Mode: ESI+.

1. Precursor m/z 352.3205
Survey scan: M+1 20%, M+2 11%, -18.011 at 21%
**Intense (>20%)** 55.054 [C4H7+],57.070 [C4H9+],66.028,67.054 [C5H7+],69.070 [C5H9+],81.070 [C6H9+],83.086 [C6H11+],83.959,93.070 [C7H9+],94.084,95.086 [C7H11+],112.041,119.086 [C9H11+],123.079,147.081 [C10H11O+]
The ion is C22H42NO2+. (p = 0.98). It comes off at 47 s. Energy setting: 50.

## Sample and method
Sample origin: Escherichia coli
MS platform: Thermo Orbitrap Exploris 240
Material: culture supernatant
Dose: 4x MIC
Strain: clinical isolate
Time: 4 h
Data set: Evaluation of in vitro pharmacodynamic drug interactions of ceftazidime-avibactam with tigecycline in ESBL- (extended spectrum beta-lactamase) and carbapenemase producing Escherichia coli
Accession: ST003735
